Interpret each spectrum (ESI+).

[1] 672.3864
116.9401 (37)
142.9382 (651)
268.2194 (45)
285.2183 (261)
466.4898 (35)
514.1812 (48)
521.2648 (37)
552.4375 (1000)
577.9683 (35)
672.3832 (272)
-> Unknown. tR 12.9 min.

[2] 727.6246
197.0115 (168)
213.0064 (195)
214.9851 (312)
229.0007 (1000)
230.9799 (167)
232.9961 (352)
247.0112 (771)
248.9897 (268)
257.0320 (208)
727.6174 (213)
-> Unknown. tR 12.9 min.

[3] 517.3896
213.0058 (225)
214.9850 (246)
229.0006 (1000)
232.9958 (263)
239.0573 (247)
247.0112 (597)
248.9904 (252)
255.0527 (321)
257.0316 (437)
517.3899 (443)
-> Not annotated. tR 13.0 min.

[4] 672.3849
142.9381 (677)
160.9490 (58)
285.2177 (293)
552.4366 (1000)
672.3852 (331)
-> No confident match or formula. tR 13.1 min.

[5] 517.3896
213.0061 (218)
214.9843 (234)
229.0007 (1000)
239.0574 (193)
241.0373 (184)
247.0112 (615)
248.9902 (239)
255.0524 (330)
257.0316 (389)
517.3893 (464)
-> No annotation. tR 13.1 min.

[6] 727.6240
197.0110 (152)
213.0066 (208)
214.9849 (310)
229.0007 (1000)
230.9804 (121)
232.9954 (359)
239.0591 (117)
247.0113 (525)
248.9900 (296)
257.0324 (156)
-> No confident match or formula. tR 13.1 min.

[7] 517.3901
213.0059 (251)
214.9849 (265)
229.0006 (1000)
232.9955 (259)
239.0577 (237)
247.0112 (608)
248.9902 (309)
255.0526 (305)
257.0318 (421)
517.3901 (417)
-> No confident match or formula. tR 13.2 min.

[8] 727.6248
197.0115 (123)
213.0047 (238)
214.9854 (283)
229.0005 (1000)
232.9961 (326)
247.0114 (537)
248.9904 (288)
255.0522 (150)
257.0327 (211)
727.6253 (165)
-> Unassigned. tR 13.2 min.

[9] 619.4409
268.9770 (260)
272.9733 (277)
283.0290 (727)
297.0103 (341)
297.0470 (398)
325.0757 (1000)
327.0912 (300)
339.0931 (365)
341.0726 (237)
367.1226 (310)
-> No annotation. tR 13.2 min.

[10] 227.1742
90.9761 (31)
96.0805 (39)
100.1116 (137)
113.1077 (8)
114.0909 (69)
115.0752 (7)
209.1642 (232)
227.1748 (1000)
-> Ion C12H23N2O2+, likely [M+H]+ of C12H22N2O2; structure open. tR 13.3 min.
Structure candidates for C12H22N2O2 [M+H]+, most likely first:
1,8-diazacyclotetradeca-7,14-diene-7,14-diol, OC1=NCCCCCC(O)=NCCCCC1 0.41
1,8-diazacyclotetradecane-2,7-dione, O=C1CCCCC(=O)NCCCCCCN1 0.11
6-(3,4,5,6-tetrahydro-2H-azepin-7-ylamino)hexanoic acid, O=C(O)CCCCCNC1=NCCCCC1 0.06
none of these 0.42
Peak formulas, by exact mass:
96.0805: C6H10N+ (loss of C6H13NO2)
100.1116: C6H14N+ (loss of C6H9NO2)
114.0909: C6H12NO+ (loss of C6H11NO)
209.1642: C12H21N2O+ (loss of H2O)
227.1748: C12H23N2O2+ precursor

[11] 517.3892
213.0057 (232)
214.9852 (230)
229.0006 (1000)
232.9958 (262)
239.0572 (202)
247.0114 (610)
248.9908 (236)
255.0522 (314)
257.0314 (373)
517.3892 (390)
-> No confident match or formula. tR 13.4 min.

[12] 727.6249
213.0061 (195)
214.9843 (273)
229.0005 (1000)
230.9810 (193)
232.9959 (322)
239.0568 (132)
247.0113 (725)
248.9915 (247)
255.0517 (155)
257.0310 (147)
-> Unassigned. tR 13.4 min.

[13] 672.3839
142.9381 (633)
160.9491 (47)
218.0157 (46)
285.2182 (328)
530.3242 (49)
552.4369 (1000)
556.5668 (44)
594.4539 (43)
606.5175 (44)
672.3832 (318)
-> No confident match or formula. tR 13.4 min.

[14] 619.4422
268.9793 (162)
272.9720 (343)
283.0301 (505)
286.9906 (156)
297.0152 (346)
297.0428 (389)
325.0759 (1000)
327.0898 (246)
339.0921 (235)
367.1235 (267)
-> Unknown. tR 13.4 min.

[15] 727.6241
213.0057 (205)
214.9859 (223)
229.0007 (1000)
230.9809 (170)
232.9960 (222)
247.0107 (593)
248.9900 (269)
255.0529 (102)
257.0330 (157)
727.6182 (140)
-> No confident match or formula. tR 13.5 min.

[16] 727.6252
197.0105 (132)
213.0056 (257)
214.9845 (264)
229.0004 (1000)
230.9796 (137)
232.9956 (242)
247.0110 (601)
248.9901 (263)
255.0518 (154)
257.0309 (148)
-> Not annotated. tR 13.5 min.

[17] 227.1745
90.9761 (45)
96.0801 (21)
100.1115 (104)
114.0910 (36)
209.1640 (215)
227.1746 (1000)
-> Ion C12H23N2O2+, likely [M+H]+ of C12H22N2O2; structure open. tR 13.6 min.
Structure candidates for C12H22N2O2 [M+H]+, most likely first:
1,8-diazacyclotetradeca-7,14-diene-7,14-diol, OC1=NCCCCCC(O)=NCCCCC1 0.41
1,8-diazacyclotetradecane-2,7-dione, O=C1CCCCC(=O)NCCCCCCN1 0.11
6-(3,4,5,6-tetrahydro-2H-azepin-7-ylamino)hexanoic acid, O=C(O)CCCCCNC1=NCCCCC1 0.06
none of these 0.42
Peak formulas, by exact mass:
96.0801: C6H10N+ (loss of C6H13NO2)
100.1115: C6H14N+ (loss of C6H9NO2)
114.0910: C6H12NO+ (loss of C6H11NO)
209.1640: C12H21N2O+ (loss of H2O)
227.1746: C12H23N2O2+ precursor

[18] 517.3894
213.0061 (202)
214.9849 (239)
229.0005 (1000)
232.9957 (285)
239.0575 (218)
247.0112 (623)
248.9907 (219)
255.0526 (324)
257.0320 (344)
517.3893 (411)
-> No annotation. tR 13.6 min.

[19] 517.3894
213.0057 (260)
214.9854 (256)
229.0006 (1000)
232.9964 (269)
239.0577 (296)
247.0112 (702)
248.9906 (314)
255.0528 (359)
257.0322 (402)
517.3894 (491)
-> Unknown. tR 13.6 min.

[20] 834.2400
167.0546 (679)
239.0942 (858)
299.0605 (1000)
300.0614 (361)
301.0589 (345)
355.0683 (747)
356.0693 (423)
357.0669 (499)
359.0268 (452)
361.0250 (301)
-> Unknown. tR 13.8 min.

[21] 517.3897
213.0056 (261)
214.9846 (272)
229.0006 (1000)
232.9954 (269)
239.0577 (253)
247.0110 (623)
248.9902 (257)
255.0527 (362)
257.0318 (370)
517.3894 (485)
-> No annotation. tR 13.8 min.

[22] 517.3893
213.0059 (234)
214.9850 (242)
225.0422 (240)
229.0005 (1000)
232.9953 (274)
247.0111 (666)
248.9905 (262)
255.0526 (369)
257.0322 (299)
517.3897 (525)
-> No annotation. tR 13.8 min.

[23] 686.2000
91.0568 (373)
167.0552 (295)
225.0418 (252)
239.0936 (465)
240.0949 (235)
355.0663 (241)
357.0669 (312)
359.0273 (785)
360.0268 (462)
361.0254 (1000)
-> Unknown. tR 13.9 min.

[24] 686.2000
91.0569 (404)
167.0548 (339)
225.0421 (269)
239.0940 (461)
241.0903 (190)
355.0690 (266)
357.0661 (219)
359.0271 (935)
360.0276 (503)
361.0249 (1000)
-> No confident match or formula. tR 13.9 min.

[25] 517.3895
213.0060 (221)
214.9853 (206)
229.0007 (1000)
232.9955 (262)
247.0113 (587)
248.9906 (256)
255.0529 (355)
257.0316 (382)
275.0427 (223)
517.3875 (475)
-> No confident match or formula. tR 14.1 min.

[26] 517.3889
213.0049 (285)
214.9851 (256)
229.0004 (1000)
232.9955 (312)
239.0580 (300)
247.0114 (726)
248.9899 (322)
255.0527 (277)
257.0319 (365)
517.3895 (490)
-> No confident match or formula. tR 14.3 min.

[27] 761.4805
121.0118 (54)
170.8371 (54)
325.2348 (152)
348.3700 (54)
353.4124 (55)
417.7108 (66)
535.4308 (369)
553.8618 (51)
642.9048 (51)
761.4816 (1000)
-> Not annotated. tR 14.4 min.

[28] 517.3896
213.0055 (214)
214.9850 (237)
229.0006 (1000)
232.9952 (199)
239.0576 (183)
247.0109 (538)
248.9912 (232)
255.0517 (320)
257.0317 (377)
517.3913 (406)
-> Unassigned. tR 14.5 min.

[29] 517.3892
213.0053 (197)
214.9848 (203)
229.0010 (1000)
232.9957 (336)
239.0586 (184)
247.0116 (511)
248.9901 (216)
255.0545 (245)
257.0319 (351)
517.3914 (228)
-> Unknown. tR 14.5 min.

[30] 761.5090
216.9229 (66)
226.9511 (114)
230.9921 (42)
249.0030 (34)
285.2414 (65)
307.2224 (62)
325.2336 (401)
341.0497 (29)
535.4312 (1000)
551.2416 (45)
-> Unassigned. tR 14.6 min.

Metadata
Instrument: LTQ Orbitrap Elite
Sample metadata: run type: blank
Project: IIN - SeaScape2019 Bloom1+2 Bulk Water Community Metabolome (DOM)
